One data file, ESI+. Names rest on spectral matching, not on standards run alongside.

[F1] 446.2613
72.081 (19, C4H10N+), 84.044 (7, C4H6NO+), 101.070 (9, C4H9N2O+), 117.102 (53, C5H13N2O+), 120.064 (12), 147.075 (11, C5H11N2O3+), 157.097 (7, C7H13N2O2+), 182.128 (16, C9H16N3O+), 183.113 (31), 194.081 (21, C10H12NO3+), 200.139 (40, C9H18N3O2+), 210.121 (8), 211.107 (31, C10H15N2O3+), 219.134 (10, C9H19N2O4+), 228.134 (100, C10H18N3O3+), 229.138 (9), 327.201 (7, C15H27N4O4+ loss of C4H9NO3), 329.181 (18, C14H25N4O5+ loss of C5H11NO2)
Interpretation: Likely formula C19H35N5O7 ([M+H]+, ion C19H36N5O7+). Observed at 55 s.
Possible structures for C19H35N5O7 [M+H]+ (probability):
  CC(C)C(N)C(=O)NC(CCC(N)=O)C(=O)NC(C(=O)NC(C(=O)O)C(C)O)C(C)C (in silico) 19%
  something else 81%

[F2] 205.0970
91.054 (7, C7H7+ loss of C4H6N2O2), 115.054 (21, C9H7+ loss of C2H6N2O2), 117.058 (14, C8H7N+•), 118.065 (99, C8H8N+ from *c1c[nH]c2ccccc12), 119.068 (8), 130.065 (19, C9H8N+ indolylmethyl (quinolinium)), 132.080 (30, C9H10N+ from *Cc1c[nH]c2ccccc12), 142.065 (24, C10H8N+ loss of CH5NO2), 143.072 (54, C10H9N+•), 144.080 (48, C10H10N+ loss of CH3NO2), 145.084 (4), 146.060 (100, C9H8NO+ loss of C2H5NO), 147.063 (8), 159.092 (14, C10H11N2+ tryptophan immonium), 160.076 (3), 170.060 (19, C11H8NO+ loss of H2O + NH3), 188.071 (13, C11H10NO2+ loss of NH3)
Interpretation: C11H12N2O2, seen as [M+H]+. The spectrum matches Tryptophan, NC(Cc1c[nH]c2ccccc12)C(=O)O (MSI level 2). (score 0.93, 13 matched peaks). Observed at 57 s.

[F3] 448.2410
74.059 (18, C3H8NO+), 84.044 (9, C4H6NO+), 101.070 (10, C4H9N2O+), 119.081 (100, C4H11N2O2+), 132.101 (18, C6H14NO2+), 140.070 (16, C7H10NO2+), 173.128 (8, C8H17N2O2+), 178.050 (12, C9H8NO3+), 195.076 (35, C9H11N2O3+), 198.087 (8, C8H12N3O3+), 202.118 (11, C8H16N3O3+), 211.072 (8, C9H11N2O4+), 213.087 (9, C9H13N2O4+), 219.134 (18, C9H19N2O4+), 230.113 (65, C9H16N3O4+), 317.145 (10, C12H21N4O6+ loss of C6H13NO2), 329.183 (14), 370.162 (10)
Interpretation: Likely formula C18H33N5O8 ([M+H]+, ion C18H34N5O8+). Observed at 64 s.
Possible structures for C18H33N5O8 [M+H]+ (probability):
  CC(C)CC(NC(=O)C(CO)NC(=O)C(CCC(N)=O)NC(=O)C(N)C(C)O)C(=O)O (in silico) 15%
  CCC(C)C(NC(=O)C(CO)NC(=O)C(CCC(N)=O)NC(=O)C(N)C(C)O)C(=O)O (in silico) 5%
  something else 80%

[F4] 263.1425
69.070 (4), 84.045 (8), 84.081 (8, C5H10N+ loss of C6H13NO3S), 86.096 (100, C5H12N+ loss of C6H11NO3S), 87.101 (5), 104.052 (20, C4H10NS+ loss of C7H13NO3), 130.066 (10), 131.002 (4), 132.080 (6, C9H10N+ loss of C2H13NO3S), 133.032 (23, C5H9O2S+ loss of C6H14N2O), 142.065 (8, C10H8N+ loss of CH15NO3S), 144.078 (15), 150.058 (13, C5H12NO2S+ loss of C6H11NO), 157.077 (4), 159.091 (20, C10H11N2+ loss of CH12O3S), 164.075 (5), 170.060 (13), 261.132 (53)
Interpretation: Likely formula C11H22N2O3S ([M+H]+, ion C11H23N2O3S+). Likely class: Carboxylic acids and derivatives. Observed at 68 s.

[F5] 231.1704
72.080 (100, C4H10N+ loss of C7H13NO3), 84.082 (4), 86.097 (32, C5H12N+ loss of C6H11NO3), 116.072 (7), 117.064 (4, C4H9N2O2+ loss of C7H14O), 132.099 (16)
Interpretation: Likely formula C11H22N2O3 ([M+H]+, ion C11H23N2O3+). Observed at 74 s.
Possible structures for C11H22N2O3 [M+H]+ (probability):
  Valylleucine, CC(C)CC(NC(=O)C(N)C(C)C)C(=O)O 8%
  ValylIsoleucine, CCC(C)C(NC(=O)C(N)C(C)C)C(=O)O 5%
  something else 87%

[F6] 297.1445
74.060 (6, C3H8NO+), 113.071 (3), 119.049 (13, C8H7O+ loss of C6H14N2O4), 129.102 (4), 136.076 (100, C8H10NO+ loss of C6H11NO4), 137.059 (37, C8H9O2+ loss of C6H12N2O3), 138.061 (4), 147.042 (8), 162.057 (3), 179.070 (33, C10H11O3+ loss of C4H10N2O2), 196.097 (21, C10H14NO3+ loss of C4H7NO2), 197.102 (5)
Interpretation: Composition C14H21N2O5+; not identified further. Observed at 99 s.

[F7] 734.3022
129.101 (87), 130.104 (12), 213.085 (18, C9H13N2O4+), 226.118 (29, C10H16N3O3+), 227.068 (6), 227.125 (9), 244.130 (33), 337.151 (8), 355.164 (12), 362.141 (44), 363.142 (10), 373.175 (11), 374.174 (6), 470.220 (8), 490.237 (9), 585.250 (9), 603.260 (6), 734.301 (100, precursor)
Interpretation: Likely formula C29H47N7O13S ([M+H]+, ion C29H48N7O13S+). Observed at 119 s.

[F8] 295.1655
91.054 (12, C7H7+), 119.049 (16, C8H7O+ loss of C7H16N2O3), 136.075 (100, C8H10NO+ loss of C7H13NO3), 137.078 (7)
Interpretation: H-Tyr-Leu-OH, C15H22N2O4, [M+H]+, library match (level 2). SMILES CC(C)CC(NC(=O)C(N)Cc1ccc(O)cc1)C(=O)O The isomer H-Tyr-Ile-OH (CCC(C)C(NC(=O)C(N)Cc1ccc(O)cc1)C(=O)O) fits about as well. Observed at 134 s.

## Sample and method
Species: Mus musculus
Mass spectrometer: impact
This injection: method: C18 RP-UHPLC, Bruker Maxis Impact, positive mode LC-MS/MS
